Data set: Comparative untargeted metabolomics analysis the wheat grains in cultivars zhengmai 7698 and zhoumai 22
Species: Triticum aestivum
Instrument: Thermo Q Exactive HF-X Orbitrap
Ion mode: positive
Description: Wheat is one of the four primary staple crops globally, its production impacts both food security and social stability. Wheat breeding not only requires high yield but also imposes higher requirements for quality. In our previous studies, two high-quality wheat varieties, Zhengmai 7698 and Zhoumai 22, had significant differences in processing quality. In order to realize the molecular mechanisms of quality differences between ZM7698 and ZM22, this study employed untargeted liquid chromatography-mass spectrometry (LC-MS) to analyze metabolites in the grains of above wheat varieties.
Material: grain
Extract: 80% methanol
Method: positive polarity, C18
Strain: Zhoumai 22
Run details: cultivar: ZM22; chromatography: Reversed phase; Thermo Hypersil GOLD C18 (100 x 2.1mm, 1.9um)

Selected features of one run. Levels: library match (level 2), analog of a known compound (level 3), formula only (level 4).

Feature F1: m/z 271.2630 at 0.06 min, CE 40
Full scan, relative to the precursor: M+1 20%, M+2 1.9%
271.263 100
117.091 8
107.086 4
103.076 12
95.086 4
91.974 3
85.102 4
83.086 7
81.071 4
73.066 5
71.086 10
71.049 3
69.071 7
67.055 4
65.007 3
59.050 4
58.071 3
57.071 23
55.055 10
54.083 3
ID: Ion C17H35O2+, likely [M+H]+ of C17H34O2; structure open. Class: Fatty Acyls.
Fragment ions: 55.055 = C4H7+; 57.071 = C4H9+; 59.050 = C3H7O+; 67.055 = C5H7+; 69.071 = C5H9+; 71.049 = C4H7O+; 71.086 = C5H11+; 73.066 = C4H9O+; 81.071 = C6H9+; 83.086 = C6H11+; 85.102 = C6H13+; 95.086 = C7H11+; 103.076 = C5H11O2+; 107.086 = C8H11+; 117.091 = C6H13O2+; 271.263 = C17H35O2+ (precursor)

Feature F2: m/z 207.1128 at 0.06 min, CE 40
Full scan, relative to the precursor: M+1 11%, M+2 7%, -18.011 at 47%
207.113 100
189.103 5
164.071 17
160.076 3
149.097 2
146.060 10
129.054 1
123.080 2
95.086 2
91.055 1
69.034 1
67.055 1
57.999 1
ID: Ion C11H15N2O2+, likely [M+H]+ of C11H14N2O2; structure open.
Fragment ions: 67.055 = C5H7+; 69.034 = C4H5O+; 91.055 = C7H7+; 95.086 = C7H11+; 123.080 = C8H11O+ (C3H4N2O lost); 146.060 = C9H8NO+ (C2H7NO lost); 149.097 = C10H13O+ (CH2N2O lost); 160.076 = C10H10NO+ (CH5NO lost); 164.071 = C9H10NO2+ (C2H5N lost); 189.103 = C11H13N2O+ (H2O lost); 207.113 = C11H15N2O2+ (precursor)

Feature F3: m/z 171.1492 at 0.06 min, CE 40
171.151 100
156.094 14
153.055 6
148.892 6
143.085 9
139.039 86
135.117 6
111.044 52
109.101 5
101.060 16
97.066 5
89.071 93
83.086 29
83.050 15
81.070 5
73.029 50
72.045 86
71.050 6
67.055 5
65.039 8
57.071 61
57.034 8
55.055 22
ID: The ion is C9H19N2O+.
Fragment ions: 55.055 = C4H7+; 57.034 = C3H5O+; 57.071 = C4H9+; 65.039 = C5H5+; 67.055 = C5H7+; 71.050 = C4H7O+; 72.045 = C3H6NO+ (C6H13N lost); 81.070 = C6H9+ (C3H10N2O lost); 83.050 = C5H7O+ (C4H12N2 lost); 83.086 = C6H11+ (C3H8N2O lost); 89.071 = C3H9N2O+ (C6H10 lost); 97.066 = C6H9O+ (C3H10N2 lost); 109.101 = C8H13+ (CH6N2O lost); 171.151 = C9H19N2O+ (precursor)

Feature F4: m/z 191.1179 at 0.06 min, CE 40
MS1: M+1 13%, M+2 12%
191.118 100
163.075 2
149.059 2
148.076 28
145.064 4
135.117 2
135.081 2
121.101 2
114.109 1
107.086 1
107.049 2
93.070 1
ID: The ion is C11H15N2O+. Class: Lupin alkaloids. Possibly formed in the source.
Fragment ions: 93.070 = C7H9+ (C4H6N2O lost); 107.049 = C7H7O+ (C4H8N2 lost); 107.086 = C8H11+ (C3H4N2O lost); 121.101 = C9H13+ (C2H2N2O lost); 135.081 = C9H11O+ (C2H4N2 lost); 135.117 = C10H15+ (CN2O lost); 145.064 = C10H9O+ (CH6N2 lost); 148.076 = C9H10NO+ (C2H5N lost); 191.118 = C11H15N2O+ (precursor)

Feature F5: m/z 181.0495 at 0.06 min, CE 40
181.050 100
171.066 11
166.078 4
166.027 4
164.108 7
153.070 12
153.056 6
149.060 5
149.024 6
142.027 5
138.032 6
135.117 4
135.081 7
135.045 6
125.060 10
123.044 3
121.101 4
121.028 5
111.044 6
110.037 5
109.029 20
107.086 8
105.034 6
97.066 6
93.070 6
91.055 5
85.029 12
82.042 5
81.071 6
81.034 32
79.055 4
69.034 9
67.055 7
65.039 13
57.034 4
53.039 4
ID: The ion is C9H9O4+.
Fragment ions: 53.039 = C4H5+; 57.034 = C3H5O+; 65.039 = C5H5+; 67.055 = C5H7+; 69.034 = C4H5O+; 79.055 = C6H7+; 81.034 = C5H5O+; 81.071 = C6H9+ (C3O4 lost); 85.029 = C4H5O2+ (C5H4O2 lost); 91.055 = C7H7+ (C2H2O4 lost); 93.070 = C7H9+ (C2O4 lost); 97.066 = C6H9O+ (C3O3 lost); 105.034 = C7H5O+ (C2H4O3 lost); 109.029 = C6H5O2+ (C3H4O2 lost); 110.037 = C6H6O2+•; 111.044 = C6H7O2+ (C3H2O2 lost); 121.028 = C7H5O2+ (C2H4O2 lost); 123.044 = C7H7O2+ (C2H2O2 lost); 125.060 = C7H9O2+ (C2O2 lost); 135.045 = C8H7O2+ (CH2O2 lost); 138.032 = C7H6O3+•; 142.027 = C6H6O4+•; 149.024 = C8H5O3+ (CH4O lost); 166.027 = C8H6O4+•; 181.050 = C9H9O4+ (precursor)

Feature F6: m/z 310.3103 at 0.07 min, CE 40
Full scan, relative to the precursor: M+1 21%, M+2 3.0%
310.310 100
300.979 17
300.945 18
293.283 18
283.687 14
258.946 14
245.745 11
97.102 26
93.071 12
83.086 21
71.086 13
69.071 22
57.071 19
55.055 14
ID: The ion is C20H40NO+.
Fragment ions: 55.055 = C4H7+; 57.071 = C4H9+; 69.071 = C5H9+; 71.086 = C5H11+; 83.086 = C6H11+; 93.071 = C7H9+; 97.102 = C7H13+; 310.310 = C20H40NO+ (precursor)

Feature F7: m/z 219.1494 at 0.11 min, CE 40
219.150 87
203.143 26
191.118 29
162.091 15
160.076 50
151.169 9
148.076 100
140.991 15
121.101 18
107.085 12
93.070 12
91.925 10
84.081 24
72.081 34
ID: Ion C13H19N2O+, likely [M+H]+ of C13H18N2O; structure open.
Fragment ions: 72.081 = C4H10N+; 84.081 = C5H10N+; 93.070 = C7H9+; 107.085 = C8H11+; 121.101 = C9H13+ (C4H6N2O lost); 148.076 = C9H10NO+ (C4H9N lost); 160.076 = C10H10NO+ (C3H9N lost); 162.091 = C10H12NO+ (C3H7N lost); 191.118 = C11H15N2O+ (C2H4 lost); 219.150 = C13H19N2O+ (precursor)
Ranked candidates for C13H18N2O [M+H]+: 0.10 CCN1CC2CC(C1)c1cccc(=O)n1C2; 0.90 something else

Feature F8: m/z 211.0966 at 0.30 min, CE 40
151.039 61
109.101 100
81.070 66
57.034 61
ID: The ion is C11H15O4+.
Fragment ions: 57.034 = C3H5O+; 81.070 = C6H9+; 109.101 = C8H13+; 151.039 = C8H7O3+ (C3H8O lost)

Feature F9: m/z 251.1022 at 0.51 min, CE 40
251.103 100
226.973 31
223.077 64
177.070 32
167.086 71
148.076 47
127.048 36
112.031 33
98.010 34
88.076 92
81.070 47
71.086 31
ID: The ion is C12H15N2O4+. Another ion of the same compound would help confirm this.
Fragment ions: 71.086 = C5H11+; 81.070 = C6H9+; 88.076 = C4H10NO+; 98.010 = C3H2N2O2+•; 148.076 = C9H10NO+; 251.103 = C12H15N2O4+ (precursor)

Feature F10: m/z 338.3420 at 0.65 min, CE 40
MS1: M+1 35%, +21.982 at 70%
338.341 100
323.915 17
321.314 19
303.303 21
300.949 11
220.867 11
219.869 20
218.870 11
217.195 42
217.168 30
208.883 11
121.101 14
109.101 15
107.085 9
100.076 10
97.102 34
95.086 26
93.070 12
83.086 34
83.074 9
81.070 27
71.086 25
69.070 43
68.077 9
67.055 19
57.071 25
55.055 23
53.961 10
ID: The ion is C22H44NO+.
Fragment ions: 55.055 = C4H7+; 57.071 = C4H9+; 67.055 = C5H7+; 69.070 = C5H9+; 71.086 = C5H11+; 81.070 = C6H9+; 83.086 = C6H11+; 93.070 = C7H9+; 95.086 = C7H11+; 97.102 = C7H13+; 100.076 = C5H10NO+; 107.085 = C8H11+; 109.101 = C8H13+; 121.101 = C9H13+; 338.341 = C22H44NO+ (precursor)

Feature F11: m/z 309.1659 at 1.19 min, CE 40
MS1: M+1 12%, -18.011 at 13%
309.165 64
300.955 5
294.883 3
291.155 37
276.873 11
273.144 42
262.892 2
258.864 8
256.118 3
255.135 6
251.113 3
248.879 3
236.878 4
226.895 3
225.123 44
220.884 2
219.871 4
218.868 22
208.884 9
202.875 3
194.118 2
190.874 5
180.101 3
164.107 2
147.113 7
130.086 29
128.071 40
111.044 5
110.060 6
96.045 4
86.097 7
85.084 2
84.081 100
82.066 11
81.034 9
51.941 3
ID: [M+H]+ of C12H24N2O7. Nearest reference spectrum fructosyl-lysine, NC(CCCCNCC(=O)C(O)C(O)C(O)CO)C(=O)O; the fit is partial, so an isomer is as likely. Class: Carboxylic acids and derivatives.
Fragment ions: 81.034 = C5H5O+; 82.066 = C5H8N+; 84.081 = C5H10N+; 86.097 = C5H12N+; 96.045 = C5H6NO+; 110.060 = C6H8NO+; 111.044 = C6H7O2+; 128.071 = C6H10NO2+; 130.086 = C6H12NO2+; 147.113 = C6H15N2O2+; 164.107 = C10H14NO+; 194.118 = C11H16NO2+; 225.123 = C11H17N2O3+ (CH8O4 lost); 255.135 = C12H19N2O4+ (3 H2O lost); 256.118 = C12H18NO5+ (2 H2O + NH3 lost); 273.144 = C12H21N2O5+ (2 H2O lost); 291.155 = C12H23N2O6+ (H2O lost); 309.165 = C12H25N2O7+ (precursor)

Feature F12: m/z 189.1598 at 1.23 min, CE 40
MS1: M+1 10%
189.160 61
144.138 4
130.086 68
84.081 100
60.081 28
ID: The ion is C9H21N2O2+. Class: Carboxylic acids and derivatives.
Fragment ions: 60.081 = C3H10N+; 84.081 = C5H10N+; 130.086 = C6H12NO2+ (C3H9N lost); 144.138 = C8H18NO+ (CH3NO lost); 189.160 = C9H21N2O2+ (precursor)

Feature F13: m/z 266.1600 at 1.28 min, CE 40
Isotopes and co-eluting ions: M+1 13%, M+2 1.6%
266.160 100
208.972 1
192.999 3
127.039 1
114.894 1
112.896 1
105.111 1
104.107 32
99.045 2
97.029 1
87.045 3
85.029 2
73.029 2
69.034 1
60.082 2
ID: The ion is C11H24NO6+. Class: Organooxygen compounds.
Fragment ions: 60.082 = C3H10N+; 69.034 = C4H5O+; 73.029 = C3H5O2+; 85.029 = C4H5O2+; 87.045 = C4H7O2+; 99.045 = C5H7O2+; 104.107 = C5H14NO+; 266.160 = C11H24NO6+ (precursor)

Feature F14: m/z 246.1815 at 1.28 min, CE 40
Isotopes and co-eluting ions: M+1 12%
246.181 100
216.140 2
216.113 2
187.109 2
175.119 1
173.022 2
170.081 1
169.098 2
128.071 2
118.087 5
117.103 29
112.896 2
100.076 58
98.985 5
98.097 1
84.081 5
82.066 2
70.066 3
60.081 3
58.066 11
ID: The ion is C11H24N3O3+. Class: Carboxylic acids and derivatives.
Fragment ions: 58.066 = C3H8N+; 60.081 = C3H10N+; 70.066 = C4H8N+; 84.081 = C5H10N+; 100.076 = C5H10NO+; 117.103 = C5H13N2O+; 118.087 = C5H12NO2+; 246.181 = C11H24N3O3+ (precursor)
Ranked candidates for C11H24N3O3 [M]+: 0.22 C[N+](C)(C)CC(=O)NCCCCC(N)C(=O)O; 0.12 C[N+](C)(C)CC(=O)NC(CCCCN)C(=O)O (in silico); 0.66 something else

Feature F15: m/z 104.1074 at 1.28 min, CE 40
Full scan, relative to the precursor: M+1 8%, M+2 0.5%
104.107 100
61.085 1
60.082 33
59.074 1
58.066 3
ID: The ion is C5H14NO+. Class: Organonitrogen compounds. Possibly formed in the source.
Fragment ions: 58.066 = C3H8N+ (C2H6O lost); 60.082 = C3H10N+ (C2H4O lost); 104.107 = C5H14NO+ (precursor)

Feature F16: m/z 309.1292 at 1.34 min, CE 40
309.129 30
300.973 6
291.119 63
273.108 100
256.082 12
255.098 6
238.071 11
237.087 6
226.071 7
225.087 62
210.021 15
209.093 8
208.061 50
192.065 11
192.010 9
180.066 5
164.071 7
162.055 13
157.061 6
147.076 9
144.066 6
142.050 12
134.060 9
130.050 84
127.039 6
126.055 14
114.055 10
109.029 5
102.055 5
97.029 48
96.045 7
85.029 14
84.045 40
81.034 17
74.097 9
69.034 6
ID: Ion C11H21N2O8+, likely [M+H]+ of C11H20N2O8; structure open. Class: Carboxylic acids and derivatives.
Fragment ions: 69.034 = C4H5O+; 74.097 = C4H12N+; 81.034 = C5H5O+; 84.045 = C4H6NO+; 85.029 = C4H5O2+; 96.045 = C5H6NO+; 97.029 = C5H5O2+; 102.055 = C4H8NO2+; 109.029 = C6H5O2+; 114.055 = C5H8NO2+; 126.055 = C6H8NO2+; 127.039 = C6H7O3+; 130.050 = C5H8NO3+; 134.060 = C8H8NO+; 142.050 = C6H8NO3+; 144.066 = C6H10NO3+; 147.076 = C5H11N2O3+; 157.061 = C6H9N2O3+; 162.055 = C9H8NO2+; 164.071 = C9H10NO2+; 180.066 = C9H10NO3+; 192.065 = C10H10NO3+; 208.061 = C10H10NO4+; 209.093 = C10H13N2O3+; 225.087 = C10H13N2O4+ (CH8O4 lost); 226.071 = C10H12NO5+ (CH9NO3 lost); 237.087 = C11H13N2O4+ (H8O4 lost); 238.071 = C11H12NO5+ (H9NO3 lost); 255.098 = C11H15N2O5+ (3 H2O lost); 256.082 = C11H14NO6+ (2 H2O + NH3 lost); 273.108 = C11H17N2O6+ (2 H2O lost); 291.119 = C11H19N2O7+ (H2O lost); 309.129 = C11H21N2O8+ (precursor)
Ranked candidates for C11H20N2O8 [M+H]+: 0.45 NC(=O)CCC(NCC(=O)C(O)C(O)C(O)CO)C(=O)O; 0.03 NC(=O)CCC(NC(C=O)C(O)C(O)C(O)CO)C(=O)O (in silico); 0.52 something else

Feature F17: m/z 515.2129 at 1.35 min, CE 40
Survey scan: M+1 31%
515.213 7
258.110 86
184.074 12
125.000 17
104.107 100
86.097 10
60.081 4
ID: The ion is C16H41N2O12P2+.
Fragment ions: 86.097 = C5H12N+; 104.107 = C5H14NO+; 125.000 = C2H6O4P+; 184.074 = C5H15NO4P+; 258.110 = C8H21NO6P+; 515.213 = C16H41N2O12P2+ (precursor)

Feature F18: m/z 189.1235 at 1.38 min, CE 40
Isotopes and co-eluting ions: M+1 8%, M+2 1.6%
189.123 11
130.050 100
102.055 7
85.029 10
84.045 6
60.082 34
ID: The ion is C8H17N2O3+.
Fragment ions: 60.082 = C3H10N+; 84.045 = C4H6NO+; 85.029 = C4H5O2+; 102.055 = C4H8NO2+ (C4H9NO lost); 130.050 = C5H8NO3+ (C3H9N lost); 189.123 = C8H17N2O3+ (precursor)
Ranked candidates: 0.30 DIBOA tetrahexose, C[N+](C)(C)C(CCC(N)=O)C(=O)[O-] as [M]+; 0.04 C[N+](C)(C)CC(CC(N)=O)C(=O)O as [M]+ (in silico); 0.66 something else
